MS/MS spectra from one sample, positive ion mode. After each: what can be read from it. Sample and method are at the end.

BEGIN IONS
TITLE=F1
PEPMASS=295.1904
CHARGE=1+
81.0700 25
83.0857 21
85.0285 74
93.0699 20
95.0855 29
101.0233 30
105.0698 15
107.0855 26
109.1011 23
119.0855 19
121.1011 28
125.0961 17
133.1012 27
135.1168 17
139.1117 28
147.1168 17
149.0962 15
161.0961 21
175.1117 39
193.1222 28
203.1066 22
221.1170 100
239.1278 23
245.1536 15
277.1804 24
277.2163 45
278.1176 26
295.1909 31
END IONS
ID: Ion formula C17H27O4+; adduct and structure open. Estimated probability 0.99. It comes off at 584 s.
Peak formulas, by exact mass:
  295.1909 C17H27O4+ (precursor)
  277.1804 C17H25O3+
  245.1536 C16H21O2+
  239.1278 C13H19O4+
  221.1170 C13H17O3+
  193.1222 C12H17O2+
  175.1117 C12H15O+
  161.0961 C11H13O+
  149.0962 C10H13O+
  147.1168 C11H15+
  139.1117 C9H15O+
  135.1168 C10H15+
  133.1012 C10H13+
  125.0961 C8H13O+
  119.0855 C9H11+
  109.1011 C8H13+
  107.0855 C8H11+
  105.0698 C8H9+
  101.0233 C4H5O3+
  95.0855 C7H11+
  93.0699 C7H9+
  85.0285 C4H5O2+
  83.0857 C6H11+
  81.0700 C6H9+

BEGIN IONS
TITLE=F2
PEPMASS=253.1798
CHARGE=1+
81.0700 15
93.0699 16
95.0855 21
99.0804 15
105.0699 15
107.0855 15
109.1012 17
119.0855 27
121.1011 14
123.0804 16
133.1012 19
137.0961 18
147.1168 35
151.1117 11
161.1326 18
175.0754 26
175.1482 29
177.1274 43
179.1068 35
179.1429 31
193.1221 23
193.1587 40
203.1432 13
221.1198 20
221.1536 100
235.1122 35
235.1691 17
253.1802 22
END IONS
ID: Ion formula C15H25O3+; adduct and structure open. Estimated probability 1.00. It comes off at 599 s.
Peak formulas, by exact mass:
  253.1802 C15H25O3+ (precursor)
  235.1691 C15H23O2+
  221.1536 C14H21O2+
  203.1432 C14H19O+
  193.1587 C13H21O+
  193.1221 C12H17O2+
  179.1429 C12H19O+
  179.1068 C11H15O2+
  177.1274 C12H17O+
  175.1482 C13H19+
  161.1326 C12H17+
  151.1117 C10H15O+
  147.1168 C11H15+
  137.0961 C9H13O+
  133.1012 C10H13+
  123.0804 C8H11O+
  119.0855 C9H11+
  109.1012 C8H13+
  107.0855 C8H11+
  105.0699 C8H9+
  99.0804 C6H11O+
  95.0855 C7H11+
  93.0699 C7H9+
  81.0700 C6H9+

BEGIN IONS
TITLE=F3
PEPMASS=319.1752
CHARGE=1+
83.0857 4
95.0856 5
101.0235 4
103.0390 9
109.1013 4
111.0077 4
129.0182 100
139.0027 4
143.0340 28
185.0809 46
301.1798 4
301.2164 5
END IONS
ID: Ion C15H27O7+, likely [M+H]+ of C15H26O7; structure open. Likely class: Carboxylic acids and derivatives. Estimated probability 0.96. It comes off at 592 s.
Candidates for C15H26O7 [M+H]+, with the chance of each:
  CCCCOC(=O)CC(O)(CC(=O)OCCCC)C(=O)OC (in silico): 0.12
  CCCCOC(=O)CC(O)(CC(=O)OC)C(=O)OCCCC (in silico): 0.07
  CCCCOC(CC(=O)OC)(CC(=O)OCCC)C(=O)OC: 0.03
  other: 0.78
Peak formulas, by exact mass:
  185.0809 C9H13O4+
  143.0340 C6H7O4+
  129.0182 C5H5O4+
  111.0077 C5H3O3+
  109.1013 C8H13+
  103.0390 C4H7O3+
  101.0235 C4H5O3+
  95.0856 C7H11+
  83.0857 C6H11+

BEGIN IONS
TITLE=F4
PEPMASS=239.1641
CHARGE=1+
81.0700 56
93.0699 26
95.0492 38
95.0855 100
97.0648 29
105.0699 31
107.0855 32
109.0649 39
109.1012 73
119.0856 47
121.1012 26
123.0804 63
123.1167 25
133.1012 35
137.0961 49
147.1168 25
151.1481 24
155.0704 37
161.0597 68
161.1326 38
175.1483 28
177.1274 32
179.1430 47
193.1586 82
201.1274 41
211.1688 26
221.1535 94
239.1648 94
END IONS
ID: Ion formula C14H23O3+; adduct and structure open. Estimated probability 0.98. It comes off at 601 s.
Peak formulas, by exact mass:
  239.1648 C14H23O3+ (precursor)
  221.1535 C14H21O2+
  211.1688 C13H23O2+
  193.1586 C13H21O+
  179.1430 C12H19O+
  177.1274 C12H17O+
  175.1483 C13H19+
  161.1326 C12H17+
  155.0704 C8H11O3+
  151.1481 C11H19+
  147.1168 C11H15+
  137.0961 C9H13O+
  133.1012 C10H13+
  123.1167 C9H15+
  123.0804 C8H11O+
  119.0856 C9H11+
  109.1012 C8H13+
  109.0649 C7H9O+
  107.0855 C8H11+
  105.0699 C8H9+
  97.0648 C6H9O+
  95.0855 C7H11+
  95.0492 C6H7O+
  93.0699 C7H9+
  81.0700 C6H9+

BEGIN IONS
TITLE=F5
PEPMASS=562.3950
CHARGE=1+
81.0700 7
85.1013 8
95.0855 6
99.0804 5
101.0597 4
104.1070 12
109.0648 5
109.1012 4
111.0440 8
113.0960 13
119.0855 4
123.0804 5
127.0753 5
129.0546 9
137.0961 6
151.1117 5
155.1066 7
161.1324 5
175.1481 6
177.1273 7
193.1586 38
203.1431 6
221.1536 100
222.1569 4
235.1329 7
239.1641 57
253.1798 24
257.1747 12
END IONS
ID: Ion C29H56NO9+, likely [M+NH4]+ of C29H52O9; structure open. Estimated probability 0.95. It comes off at 597 s.
Peak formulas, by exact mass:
  257.1747 C14H25O4+
  253.1798 C15H25O3+
  239.1641 C14H23O3+
  235.1329 C14H19O3+
  221.1536 C14H21O2+
  203.1431 C14H19O+
  193.1586 C13H21O+
  177.1273 C12H17O+
  175.1481 C13H19+
  161.1324 C12H17+
  155.1066 C9H15O2+
  151.1117 C10H15O+
  137.0961 C9H13O+
  129.0546 C6H9O3+
  127.0753 C7H11O2+
  123.0804 C8H11O+
  119.0855 C9H11+
  113.0960 C7H13O+
  111.0440 C6H7O2+
  109.1012 C8H13+
  109.0648 C7H9O+
  101.0597 C5H9O2+
  99.0804 C6H11O+
  95.0855 C7H11+
  85.1013 C6H13+
  81.0700 C6H9+

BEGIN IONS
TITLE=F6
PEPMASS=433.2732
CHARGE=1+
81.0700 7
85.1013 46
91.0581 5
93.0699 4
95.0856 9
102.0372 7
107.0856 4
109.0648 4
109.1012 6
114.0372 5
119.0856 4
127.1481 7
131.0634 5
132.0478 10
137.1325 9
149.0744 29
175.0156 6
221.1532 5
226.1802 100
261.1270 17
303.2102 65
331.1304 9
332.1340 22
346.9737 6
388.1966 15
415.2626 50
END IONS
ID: Ion C21H41N2O5S+, likely [M+H]+ of C21H40N2O5S; structure open. Estimated probability 0.96. It comes off at 579 s.
Peak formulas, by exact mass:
  415.2626 C21H39N2O4S+
  303.2102 C15H31N2O2S+
  261.1270 C11H21N2O3S+
  226.1802 C13H24NO2+
  221.1532 C14H21O2+
  149.0744 C5H13N2OS+
  137.1325 C10H17+
  132.0478 C5H10NOS+
  131.0634 C5H11N2S+
  127.1481 C9H19+
  119.0856 C9H11+
  114.0372 C5H8NS+
  109.1012 C8H13+
  109.0648 C7H9O+
  107.0856 C8H11+
  102.0372 C4H8NS+
  95.0856 C7H11+
  93.0699 C7H9+
  91.0581 C4H11S+
  85.1013 C6H13+
  81.0700 C6H9+

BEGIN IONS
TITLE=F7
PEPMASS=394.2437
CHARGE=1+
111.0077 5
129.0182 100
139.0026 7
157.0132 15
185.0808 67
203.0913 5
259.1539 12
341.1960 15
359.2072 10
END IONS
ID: Ion C18H36NO8+, likely [M+NH4]+ of C18H32O8; structure open. Likely class: Carboxylic acids and derivatives. Estimated probability 1.00. It comes off at 575 s.
Peak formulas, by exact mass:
  359.2072 C18H31O7+
  341.1960 C18H29O6+
  259.1539 C13H23O5+
  203.0913 C9H15O5+
  185.0808 C9H13O4+
  157.0132 C6H5O5+
  129.0182 C5H5O4+
  111.0077 C5H3O3+

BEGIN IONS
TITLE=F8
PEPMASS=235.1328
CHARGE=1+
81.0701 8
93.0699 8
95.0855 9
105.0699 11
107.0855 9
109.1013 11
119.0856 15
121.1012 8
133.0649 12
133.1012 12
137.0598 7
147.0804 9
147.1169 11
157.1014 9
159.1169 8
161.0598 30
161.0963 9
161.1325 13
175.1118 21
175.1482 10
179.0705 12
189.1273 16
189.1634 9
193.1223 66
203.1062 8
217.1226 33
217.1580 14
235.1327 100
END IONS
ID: Ion formula C14H19O3+; adduct and structure open. Estimated probability 1.00. It comes off at 585 s.
Peak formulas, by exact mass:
  235.1327 C14H19O3+ (precursor)
  217.1226 C14H17O2+
  203.1062 C13H15O2+
  193.1223 C12H17O2+
  189.1273 C13H17O+
  179.0705 C10H11O3+
  175.1118 C12H15O+
  161.1325 C12H17+
  161.0963 C11H13O+
  161.0598 C10H9O2+
  159.1169 C12H15+
  157.1014 C12H13+
  147.1169 C11H15+
  147.0804 C10H11O+
  137.0598 C8H9O2+
  133.1012 C10H13+
  133.0649 C9H9O+
  119.0856 C9H11+
  109.1013 C8H13+
  107.0855 C8H11+
  105.0699 C8H9+
  95.0855 C7H11+
  93.0699 C7H9+
  81.0701 C6H9+

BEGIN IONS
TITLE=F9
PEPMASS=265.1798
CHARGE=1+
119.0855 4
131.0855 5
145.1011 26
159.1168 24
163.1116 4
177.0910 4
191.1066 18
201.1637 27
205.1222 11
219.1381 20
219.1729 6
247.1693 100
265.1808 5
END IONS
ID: Ion C16H25O3+, likely [M+H]+ of C16H24O3; structure open. Estimated probability 0.90. It comes off at 575 s.
Peak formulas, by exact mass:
  265.1808 C16H25O3+ (precursor)
  247.1693 C16H23O2+
  219.1381 C14H19O2+
  205.1222 C13H17O2+
  201.1637 C15H21+
  191.1066 C12H15O2+
  177.0910 C11H13O2+
  163.1116 C11H15O+
  159.1168 C12H15+
  145.1011 C11H13+
  131.0855 C10H11+
  119.0855 C9H11+

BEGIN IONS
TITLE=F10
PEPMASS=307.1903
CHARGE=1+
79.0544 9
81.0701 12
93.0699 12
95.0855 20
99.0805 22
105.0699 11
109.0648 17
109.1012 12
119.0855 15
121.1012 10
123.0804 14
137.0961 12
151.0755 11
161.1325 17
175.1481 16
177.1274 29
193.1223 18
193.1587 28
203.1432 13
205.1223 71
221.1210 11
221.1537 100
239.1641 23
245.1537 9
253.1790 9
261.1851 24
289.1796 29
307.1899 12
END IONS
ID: Ion formula C18H27O4+; adduct and structure open. Estimated probability 0.97. It comes off at 600 s.
Peak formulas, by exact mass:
  307.1899 C18H27O4+ (precursor)
  289.1796 C18H25O3+
  261.1851 C17H25O2+
  253.1790 C15H25O3+
  245.1537 C16H21O2+
  239.1641 C14H23O3+
  221.1537 C14H21O2+
  205.1223 C13H17O2+
  203.1432 C14H19O+
  193.1587 C13H21O+
  193.1223 C12H17O2+
  177.1274 C12H17O+
  175.1481 C13H19+
  161.1325 C12H17+
  151.0755 C9H11O2+
  137.0961 C9H13O+
  123.0804 C8H11O+
  119.0855 C9H11+
  109.1012 C8H13+
  109.0648 C7H9O+
  105.0699 C8H9+
  99.0805 C6H11O+
  95.0855 C7H11+
  93.0699 C7H9+
  81.0701 C6H9+
  79.0544 C6H7+

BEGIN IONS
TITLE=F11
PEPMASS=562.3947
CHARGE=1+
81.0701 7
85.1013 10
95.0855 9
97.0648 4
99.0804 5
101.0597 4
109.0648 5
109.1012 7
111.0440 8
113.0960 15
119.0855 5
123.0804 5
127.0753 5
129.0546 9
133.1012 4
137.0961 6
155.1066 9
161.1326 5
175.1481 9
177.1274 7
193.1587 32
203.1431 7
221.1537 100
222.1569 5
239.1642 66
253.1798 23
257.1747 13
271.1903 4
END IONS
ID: Ion C29H56NO9+, likely [M+NH4]+ of C29H52O9; structure open. Estimated probability 0.95. It comes off at 585 s.
Peak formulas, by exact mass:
  271.1903 C15H27O4+
  257.1747 C14H25O4+
  253.1798 C15H25O3+
  239.1642 C14H23O3+
  221.1537 C14H21O2+
  203.1431 C14H19O+
  193.1587 C13H21O+
  177.1274 C12H17O+
  175.1481 C13H19+
  161.1326 C12H17+
  155.1066 C9H15O2+
  137.0961 C9H13O+
  133.1012 C10H13+
  129.0546 C6H9O3+
  127.0753 C7H11O2+
  123.0804 C8H11O+
  119.0855 C9H11+
  113.0960 C7H13O+
  111.0440 C6H7O2+
  109.1012 C8H13+
  109.0648 C7H9O+
  101.0597 C5H9O2+
  99.0804 C6H11O+
  97.0648 C6H9O+
  95.0855 C7H11+
  85.1013 C6H13+
  81.0701 C6H9+

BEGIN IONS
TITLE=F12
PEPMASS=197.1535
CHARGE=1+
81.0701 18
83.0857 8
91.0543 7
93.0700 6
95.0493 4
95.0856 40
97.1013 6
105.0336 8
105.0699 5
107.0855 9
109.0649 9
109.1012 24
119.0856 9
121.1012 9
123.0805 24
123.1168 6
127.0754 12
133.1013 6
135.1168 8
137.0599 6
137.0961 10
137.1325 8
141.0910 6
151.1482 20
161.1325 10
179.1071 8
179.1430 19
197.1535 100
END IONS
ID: Ion formula C12H21O2+; adduct and structure open. Estimated probability 1.00. It comes off at 587 s.
Peak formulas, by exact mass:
  197.1535 C12H21O2+ (precursor)
  179.1430 C12H19O+
  161.1325 C12H17+
  151.1482 C11H19+
  141.0910 C8H13O2+
  137.1325 C10H17+
  137.0961 C9H13O+
  135.1168 C10H15+
  133.1013 C10H13+
  127.0754 C7H11O2+
  123.1168 C9H15+
  123.0805 C8H11O+
  119.0856 C9H11+
  109.1012 C8H13+
  109.0649 C7H9O+
  107.0855 C8H11+
  105.0699 C8H9+
  97.1013 C7H13+
  95.0856 C7H11+
  95.0493 C6H7O+
  93.0700 C7H9+
  91.0543 C7H7+
  83.0857 C6H11+
  81.0701 C6H9+

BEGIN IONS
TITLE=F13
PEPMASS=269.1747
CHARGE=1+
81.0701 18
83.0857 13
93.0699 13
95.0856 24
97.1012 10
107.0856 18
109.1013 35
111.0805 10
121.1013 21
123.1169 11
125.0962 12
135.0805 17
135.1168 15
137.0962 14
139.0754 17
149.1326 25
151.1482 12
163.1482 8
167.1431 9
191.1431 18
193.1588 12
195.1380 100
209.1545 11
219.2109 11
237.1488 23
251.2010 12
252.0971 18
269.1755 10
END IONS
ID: Ion C15H25O4+, likely [M+H]+ of C15H24O4; structure open. Estimated probability 0.88. It comes off at 595 s.
Peak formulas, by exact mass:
  269.1755 C15H25O4+ (precursor)
  237.1488 C14H21O3+
  209.1545 C13H21O2+
  195.1380 C12H19O2+
  193.1588 C13H21O+
  191.1431 C13H19O+
  167.1431 C11H19O+
  163.1482 C12H19+
  151.1482 C11H19+
  149.1326 C11H17+
  139.0754 C8H11O2+
  137.0962 C9H13O+
  135.1168 C10H15+
  135.0805 C9H11O+
  125.0962 C8H13O+
  123.1169 C9H15+
  111.0805 C7H11O+
  109.1013 C8H13+
  107.0856 C8H11+
  97.1012 C7H13+
  95.0856 C7H11+
  93.0699 C7H9+
  83.0857 C6H11+
  81.0701 C6H9+

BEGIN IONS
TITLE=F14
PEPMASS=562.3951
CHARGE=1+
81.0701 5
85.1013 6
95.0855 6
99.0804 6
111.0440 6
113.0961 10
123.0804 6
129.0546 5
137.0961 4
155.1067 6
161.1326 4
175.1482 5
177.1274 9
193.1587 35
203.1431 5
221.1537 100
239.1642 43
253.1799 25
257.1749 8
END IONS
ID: Ion C29H56NO9+, likely [M+NH4]+ of C29H52O9; structure open. Estimated probability 0.95. It comes off at 604 s.
Peak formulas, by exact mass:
  257.1749 C14H25O4+
  253.1799 C15H25O3+
  239.1642 C14H23O3+
  221.1537 C14H21O2+
  203.1431 C14H19O+
  193.1587 C13H21O+
  177.1274 C12H17O+
  175.1482 C13H19+
  161.1326 C12H17+
  155.1067 C9H15O2+
  137.0961 C9H13O+
  129.0546 C6H9O3+
  123.0804 C8H11O+
  113.0961 C7H13O+
  111.0440 C6H7O2+
  99.0804 C6H11O+
  95.0855 C7H11+
  85.1013 C6H13+
  81.0701 C6H9+

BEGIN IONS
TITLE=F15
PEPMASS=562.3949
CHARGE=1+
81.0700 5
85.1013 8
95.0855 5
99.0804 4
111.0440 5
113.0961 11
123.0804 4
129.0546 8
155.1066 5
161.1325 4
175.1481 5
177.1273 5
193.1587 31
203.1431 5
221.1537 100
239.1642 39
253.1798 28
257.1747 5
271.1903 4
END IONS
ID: Ion C29H56NO9+, likely [M+NH4]+ of C29H52O9; structure open. Estimated probability 0.95. It comes off at 591 s.
Peak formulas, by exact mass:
  271.1903 C15H27O4+
  257.1747 C14H25O4+
  253.1798 C15H25O3+
  239.1642 C14H23O3+
  221.1537 C14H21O2+
  203.1431 C14H19O+
  193.1587 C13H21O+
  177.1273 C12H17O+
  175.1481 C13H19+
  161.1325 C12H17+
  155.1066 C9H15O2+
  129.0546 C6H9O3+
  123.0804 C8H11O+
  113.0961 C7H13O+
  111.0440 C6H7O2+
  99.0804 C6H11O+
  95.0855 C7H11+
  85.1013 C6H13+
  81.0700 C6H9+

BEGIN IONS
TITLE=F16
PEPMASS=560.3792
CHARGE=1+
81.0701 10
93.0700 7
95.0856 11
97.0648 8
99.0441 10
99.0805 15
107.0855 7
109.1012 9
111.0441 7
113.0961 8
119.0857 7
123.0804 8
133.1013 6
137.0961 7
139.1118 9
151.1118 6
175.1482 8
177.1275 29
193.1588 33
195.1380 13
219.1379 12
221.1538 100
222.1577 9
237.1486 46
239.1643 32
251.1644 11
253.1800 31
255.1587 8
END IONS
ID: Ion C29H54NO9+, likely [M+NH4]+ of C29H50O9; structure open. Estimated probability 0.96. It comes off at 605 s.
Peak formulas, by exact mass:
  255.1587 C14H23O4+
  253.1800 C15H25O3+
  251.1644 C15H23O3+
  239.1643 C14H23O3+
  237.1486 C14H21O3+
  221.1538 C14H21O2+
  219.1379 C14H19O2+
  195.1380 C12H19O2+
  193.1588 C13H21O+
  177.1275 C12H17O+
  175.1482 C13H19+
  151.1118 C10H15O+
  139.1118 C9H15O+
  137.0961 C9H13O+
  133.1013 C10H13+
  123.0804 C8H11O+
  119.0857 C9H11+
  113.0961 C7H13O+
  111.0441 C6H7O2+
  109.1012 C8H13+
  107.0855 C8H11+
  99.0805 C6H11O+
  99.0441 C5H7O2+
  97.0648 C6H9O+
  95.0856 C7H11+
  93.0700 C7H9+
  81.0701 C6H9+

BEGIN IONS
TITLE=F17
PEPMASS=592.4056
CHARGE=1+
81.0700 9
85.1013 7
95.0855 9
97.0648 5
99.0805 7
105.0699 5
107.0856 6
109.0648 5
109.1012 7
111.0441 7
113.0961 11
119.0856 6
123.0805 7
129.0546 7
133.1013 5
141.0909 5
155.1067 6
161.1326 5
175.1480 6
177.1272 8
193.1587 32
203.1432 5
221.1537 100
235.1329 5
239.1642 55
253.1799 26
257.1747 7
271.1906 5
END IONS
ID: Ion C30H58NO10+, likely [M+NH4]+ of C30H54O10; structure open. Estimated probability 0.95. It comes off at 593 s.
Peak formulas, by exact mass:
  271.1906 C15H27O4+
  257.1747 C14H25O4+
  253.1799 C15H25O3+
  239.1642 C14H23O3+
  235.1329 C14H19O3+
  221.1537 C14H21O2+
  203.1432 C14H19O+
  193.1587 C13H21O+
  177.1272 C12H17O+
  175.1480 C13H19+
  161.1326 C12H17+
  155.1067 C9H15O2+
  141.0909 C8H13O2+
  133.1013 C10H13+
  129.0546 C6H9O3+
  123.0805 C8H11O+
  119.0856 C9H11+
  113.0961 C7H13O+
  111.0441 C6H7O2+
  109.1012 C8H13+
  109.0648 C7H9O+
  107.0856 C8H11+
  105.0699 C8H9+
  99.0805 C6H11O+
  97.0648 C6H9O+
  95.0855 C7H11+
  85.1013 C6H13+
  81.0700 C6H9+

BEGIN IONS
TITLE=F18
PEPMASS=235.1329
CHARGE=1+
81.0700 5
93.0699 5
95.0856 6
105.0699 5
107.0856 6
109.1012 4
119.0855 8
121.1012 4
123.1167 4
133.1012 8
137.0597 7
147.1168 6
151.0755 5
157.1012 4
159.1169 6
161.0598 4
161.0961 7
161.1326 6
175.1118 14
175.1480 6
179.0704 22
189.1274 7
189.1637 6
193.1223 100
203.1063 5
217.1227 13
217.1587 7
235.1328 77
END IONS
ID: Ion formula C14H19O3+; adduct and structure open. Estimated probability 1.00. It comes off at 577 s.
Peak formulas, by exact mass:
  235.1328 C14H19O3+ (precursor)
  217.1227 C14H17O2+
  203.1063 C13H15O2+
  193.1223 C12H17O2+
  189.1274 C13H17O+
  179.0704 C10H11O3+
  175.1118 C12H15O+
  161.1326 C12H17+
  161.0961 C11H13O+
  161.0598 C10H9O2+
  159.1169 C12H15+
  157.1012 C12H13+
  151.0755 C9H11O2+
  147.1168 C11H15+
  137.0597 C8H9O2+
  133.1012 C10H13+
  123.1167 C9H15+
  119.0855 C9H11+
  109.1012 C8H13+
  107.0856 C8H11+
  105.0699 C8H9+
  95.0856 C7H11+
  93.0699 C7H9+
  81.0700 C6H9+

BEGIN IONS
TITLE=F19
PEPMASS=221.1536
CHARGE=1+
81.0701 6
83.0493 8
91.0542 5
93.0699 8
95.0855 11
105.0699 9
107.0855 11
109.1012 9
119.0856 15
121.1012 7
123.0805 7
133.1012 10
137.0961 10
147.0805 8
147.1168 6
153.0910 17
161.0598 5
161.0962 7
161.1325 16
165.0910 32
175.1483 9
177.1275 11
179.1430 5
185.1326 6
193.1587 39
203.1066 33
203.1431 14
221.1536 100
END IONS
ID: Ion formula C14H21O2+; adduct and structure open. Estimated probability 1.00. It comes off at 599 s.
Peak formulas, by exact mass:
  221.1536 C14H21O2+ (precursor)
  203.1431 C14H19O+
  193.1587 C13H21O+
  185.1326 C14H17+
  179.1430 C12H19O+
  177.1275 C12H17O+
  175.1483 C13H19+
  165.0910 C10H13O2+
  161.1325 C12H17+
  161.0962 C11H13O+
  153.0910 C9H13O2+
  147.1168 C11H15+
  147.0805 C10H11O+
  137.0961 C9H13O+
  133.1012 C10H13+
  123.0805 C8H11O+
  119.0856 C9H11+
  109.1012 C8H13+
  107.0855 C8H11+
  105.0699 C8H9+
  95.0855 C7H11+
  93.0699 C7H9+
  91.0542 C7H7+
  83.0493 C5H7O+
  81.0701 C6H9+

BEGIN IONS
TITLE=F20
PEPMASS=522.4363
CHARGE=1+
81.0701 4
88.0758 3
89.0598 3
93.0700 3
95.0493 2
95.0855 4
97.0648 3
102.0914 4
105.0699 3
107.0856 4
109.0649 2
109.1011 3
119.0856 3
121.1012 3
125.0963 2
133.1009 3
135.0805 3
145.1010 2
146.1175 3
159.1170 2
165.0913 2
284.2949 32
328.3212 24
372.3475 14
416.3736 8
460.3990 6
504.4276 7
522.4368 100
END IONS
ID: Tentative composition C28H60NO7+. Estimated probability 0.54. It comes off at 578 s.
Candidates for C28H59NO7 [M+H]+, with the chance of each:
  CCCCCCCCCCCCCCN(CCOCCOCCO)CCOCCOCCOCCO (in silico): 0.09
  CCCCCCCCCCCCCCN(CCOCCO)CCOCCOCCOCCOCCO (in silico): 0.04
  other: 0.87
Peak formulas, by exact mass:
  522.4368 C28H60NO7+ (precursor)
  504.4276 C28H58NO6+
  460.3990 C26H54NO5+
  416.3736 C24H50NO4+
  372.3475 C22H46NO3+
  328.3212 C20H42NO2+
  284.2949 C18H38NO+
  165.0913 C10H13O2+
  159.1170 C12H15+
  146.1175 C7H16NO2+
  145.1010 C11H13+
  135.0805 C9H11O+
  133.1009 C10H13+
  125.0963 C8H13O+
  119.0856 C9H11+
  109.1011 C8H13+
  109.0649 C7H9O+
  107.0856 C8H11+
  105.0699 C8H9+
  102.0914 C5H12NO+
  97.0648 C6H9O+
  95.0855 C7H11+
  95.0493 C6H7O+
  93.0700 C7H9+
  88.0758 C4H10NO+
  81.0701 C6H9+

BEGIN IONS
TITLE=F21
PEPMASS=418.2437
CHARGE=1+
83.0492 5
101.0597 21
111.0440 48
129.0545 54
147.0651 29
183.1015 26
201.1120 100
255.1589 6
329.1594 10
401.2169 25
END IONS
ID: Ion formula C20H36NO8+; adduct and structure open. Estimated probability 1.00. It comes off at 576 s.
Peak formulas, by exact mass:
  401.2169 C20H33O8+
  329.1594 C16H25O7+
  255.1589 C14H23O4+
  201.1120 C10H17O4+
  183.1015 C10H15O3+
  147.0651 C6H11O4+
  129.0545 C6H9O3+
  111.0440 C6H7O2+
  101.0597 C5H9O2+
  83.0492 C5H7O+

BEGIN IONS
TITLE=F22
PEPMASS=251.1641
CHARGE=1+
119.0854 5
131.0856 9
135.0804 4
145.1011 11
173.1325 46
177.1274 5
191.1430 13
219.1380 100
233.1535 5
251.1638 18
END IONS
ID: Ion C15H23O3+, likely [M+H]+ of C15H22O3; structure open. Estimated probability 0.93. It comes off at 582 s.
Candidates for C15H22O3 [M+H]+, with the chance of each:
  C=C1C2CCC(C)(C)C1CCC(=O)C2C(=O)OC: 0.06
  3-(2-adamantyl)-2-(methoxymethyl)prop-2-enoic acid, COCC(=CC1C2CC3CC(C2)CC1C3)C(=O)O: 0.04
  other: 0.90
Peak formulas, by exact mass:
  251.1638 C15H23O3+ (precursor)
  233.1535 C15H21O2+
  219.1380 C14H19O2+
  191.1430 C13H19O+
  177.1274 C12H17O+
  173.1325 C13H17+
  145.1011 C11H13+
  135.0804 C9H11O+
  131.0856 C10H11+
  119.0854 C9H11+

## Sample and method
Source given for the study: environmental samples
Mass spectrometer: Q Exactive
Study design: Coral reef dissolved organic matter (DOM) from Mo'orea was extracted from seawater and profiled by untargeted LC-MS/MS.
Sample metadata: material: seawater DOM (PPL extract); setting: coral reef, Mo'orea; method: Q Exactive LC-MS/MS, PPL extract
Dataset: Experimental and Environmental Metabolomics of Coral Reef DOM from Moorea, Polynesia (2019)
